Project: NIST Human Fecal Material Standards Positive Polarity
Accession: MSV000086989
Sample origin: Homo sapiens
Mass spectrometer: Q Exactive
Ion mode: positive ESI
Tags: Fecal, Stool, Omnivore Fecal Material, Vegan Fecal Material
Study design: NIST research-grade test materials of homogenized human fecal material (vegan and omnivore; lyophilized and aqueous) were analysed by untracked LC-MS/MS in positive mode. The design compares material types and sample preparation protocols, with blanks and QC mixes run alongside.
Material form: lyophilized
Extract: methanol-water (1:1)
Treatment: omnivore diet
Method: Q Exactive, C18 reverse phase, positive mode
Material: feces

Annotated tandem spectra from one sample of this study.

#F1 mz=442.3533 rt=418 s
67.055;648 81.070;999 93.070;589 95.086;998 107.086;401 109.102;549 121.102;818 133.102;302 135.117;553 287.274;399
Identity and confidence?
Ion formula C25H48NO5+; adduct and structure open. (p = 0.98).
Annotated peaks: 67.055 C5H7+ | 81.070 C6H9+ | 93.070 C7H9+ | 95.086 C7H11+ | 107.086 C8H11+ | 109.102 C8H13+ | 121.102 C9H13+ | 133.102 C10H13+ | 135.117 C10H15+

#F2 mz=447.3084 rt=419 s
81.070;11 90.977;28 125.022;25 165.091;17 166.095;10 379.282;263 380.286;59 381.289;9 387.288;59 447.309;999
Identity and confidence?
Likely formula C25H44O5 ([M+Na]+, ion C25H44NaO5+). Another ion of the same compound would help confirm this. (p = 0.91).
Annotated peaks: 81.070 C6H9+ | 125.022 C4H6NaO3+ | 165.091 C10H13O2+ | 379.282 C21H40NaO4+ (loss of C4H4O) | 387.288 C23H40NaO3+ (loss of C2H4O2) | 447.309 precursor

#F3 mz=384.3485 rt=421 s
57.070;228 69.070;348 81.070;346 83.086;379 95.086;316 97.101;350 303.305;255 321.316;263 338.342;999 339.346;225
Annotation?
Likely formula C23H45NO3 ([M+H]+, ion C23H46NO3+). (p = 0.96).
Annotated peaks: 57.070 C4H9+ | 69.070 C5H9+ | 81.070 C6H9+ | 83.086 C6H11+ | 95.086 C7H11+ | 97.101 C7H13+ | 303.305 C22H39+ (loss of CH7NO3) | 321.316 C22H41O+ (loss of CH5NO2) | 338.342 C22H44NO+ (loss of CH2O2)

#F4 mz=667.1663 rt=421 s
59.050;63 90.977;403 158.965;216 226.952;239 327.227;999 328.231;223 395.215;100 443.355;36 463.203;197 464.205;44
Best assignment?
No confident match or formula.

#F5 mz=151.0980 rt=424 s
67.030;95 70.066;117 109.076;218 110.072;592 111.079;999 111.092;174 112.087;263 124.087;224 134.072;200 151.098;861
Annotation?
Ion formula C7H11N4+; adduct and structure open. (p = 0.99).
Annotated peaks: 67.030 C3H3N2+ (loss of C4H8N2) | 70.066 C4H8N+ (loss of C3H3N3) | 109.076 C6H9N2+ (loss of CH2N2) | 110.072 C5H8N3+ (loss of C2H3N) | 111.092 C6H11N2+ (loss of CN2) | 112.087 C5H10N3+ (loss of C2HN) | 124.087 C6H10N3+ (loss of HCN) | 134.072 C7H8N3+ (loss of NH3) | 151.098 precursor

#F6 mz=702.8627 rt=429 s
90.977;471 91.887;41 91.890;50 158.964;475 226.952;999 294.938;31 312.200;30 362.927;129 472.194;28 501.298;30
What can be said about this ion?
Not annotated.

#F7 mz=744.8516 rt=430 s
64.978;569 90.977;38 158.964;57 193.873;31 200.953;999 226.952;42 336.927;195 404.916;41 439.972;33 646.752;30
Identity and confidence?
Unknown.

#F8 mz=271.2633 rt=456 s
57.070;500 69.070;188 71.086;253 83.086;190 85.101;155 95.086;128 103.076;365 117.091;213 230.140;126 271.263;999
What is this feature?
Likely formula C17H34O2 ([M+H]+, ion C17H35O2+). (p = 0.96).
Ranked candidates for C17H34O2 [M+H]+: Methyl hexadecanoate, CCCCCCCCCCCCCCCC(=O)OC: 0.37 | none of these: 0.63
Annotated peaks: 57.070 C4H9+ | 69.070 C5H9+ | 71.086 C5H11+ | 83.086 C6H11+ | 85.101 C6H13+ | 95.086 C7H11+ | 103.076 C5H11O2+ | 117.091 C6H13O2+ | 271.263 precursor

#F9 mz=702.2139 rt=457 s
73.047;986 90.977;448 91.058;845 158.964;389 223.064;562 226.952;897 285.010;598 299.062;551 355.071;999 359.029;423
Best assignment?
No confident match or formula.

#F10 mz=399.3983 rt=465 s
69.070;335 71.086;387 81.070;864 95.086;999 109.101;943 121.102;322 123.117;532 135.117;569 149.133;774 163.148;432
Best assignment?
Ion formula C29H51+; adduct and structure open. Class: Steroids and steroid derivatives. (p = 0.92).
Annotated peaks: 69.070 C5H9+ | 71.086 C5H11+ | 81.070 C6H9+ | 95.086 C7H11+ | 109.101 C8H13+ | 121.102 C9H13+ | 123.117 C9H15+ | 135.117 C10H15+ | 149.133 C11H17+ | 163.148 C12H19+

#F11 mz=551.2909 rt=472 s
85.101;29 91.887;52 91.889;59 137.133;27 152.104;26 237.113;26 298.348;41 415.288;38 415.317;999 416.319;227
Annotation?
No confident match or formula.

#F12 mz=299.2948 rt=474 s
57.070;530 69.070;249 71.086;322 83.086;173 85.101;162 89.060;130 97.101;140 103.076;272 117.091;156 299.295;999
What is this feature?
Likely formula C19H38O2 ([M+H]+, ion C19H39O2+). (p = 0.97).
Annotated peaks: 57.070 C4H9+ | 69.070 C5H9+ | 71.086 C5H11+ | 83.086 C6H11+ | 85.101 C6H13+ | 97.101 C7H13+ | 103.076 C5H11O2+ | 117.091 C6H13O2+ | 299.295 precursor

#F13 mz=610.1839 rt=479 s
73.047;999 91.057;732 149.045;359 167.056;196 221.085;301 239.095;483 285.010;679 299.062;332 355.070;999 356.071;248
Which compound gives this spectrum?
Unknown.

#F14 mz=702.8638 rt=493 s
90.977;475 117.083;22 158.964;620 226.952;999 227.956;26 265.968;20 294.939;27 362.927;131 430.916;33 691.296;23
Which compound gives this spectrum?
Unknown.

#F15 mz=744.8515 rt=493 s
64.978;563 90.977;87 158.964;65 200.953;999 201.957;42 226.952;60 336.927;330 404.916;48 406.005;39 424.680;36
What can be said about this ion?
Unassigned.

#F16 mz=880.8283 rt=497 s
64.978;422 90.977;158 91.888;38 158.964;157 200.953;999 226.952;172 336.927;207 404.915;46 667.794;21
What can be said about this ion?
No confident match or formula.

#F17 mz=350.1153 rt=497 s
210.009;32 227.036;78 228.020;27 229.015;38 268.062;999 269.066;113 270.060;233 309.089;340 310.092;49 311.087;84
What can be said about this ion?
Not annotated.

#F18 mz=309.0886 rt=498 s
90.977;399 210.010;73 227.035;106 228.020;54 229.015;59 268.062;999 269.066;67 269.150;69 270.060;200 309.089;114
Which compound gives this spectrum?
Unknown.

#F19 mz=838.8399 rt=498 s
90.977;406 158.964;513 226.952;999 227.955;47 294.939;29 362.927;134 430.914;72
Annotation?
No annotation.

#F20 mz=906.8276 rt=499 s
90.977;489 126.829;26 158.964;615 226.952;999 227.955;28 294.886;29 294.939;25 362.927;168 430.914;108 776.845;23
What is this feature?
No confident match or formula.

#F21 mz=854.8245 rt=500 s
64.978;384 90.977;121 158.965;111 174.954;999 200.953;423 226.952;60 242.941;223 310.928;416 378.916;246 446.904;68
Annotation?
Unassigned.

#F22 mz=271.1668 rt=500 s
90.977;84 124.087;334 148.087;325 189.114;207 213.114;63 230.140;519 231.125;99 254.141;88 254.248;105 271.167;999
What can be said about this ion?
Ion formula C14H19N6+; adduct and structure open. Another ion of the same compound would help confirm this. (p = 0.98).
Annotated peaks: 124.087 C6H10N3+ | 148.087 C8H10N3+ | 189.114 C10H13N4+ (loss of C4H6N2) | 213.114 C12H13N4+ (loss of C2H6N2) | 230.140 C12H16N5+ (loss of C2H3N) | 254.141 C14H16N5+ (loss of NH3) | 271.167 precursor
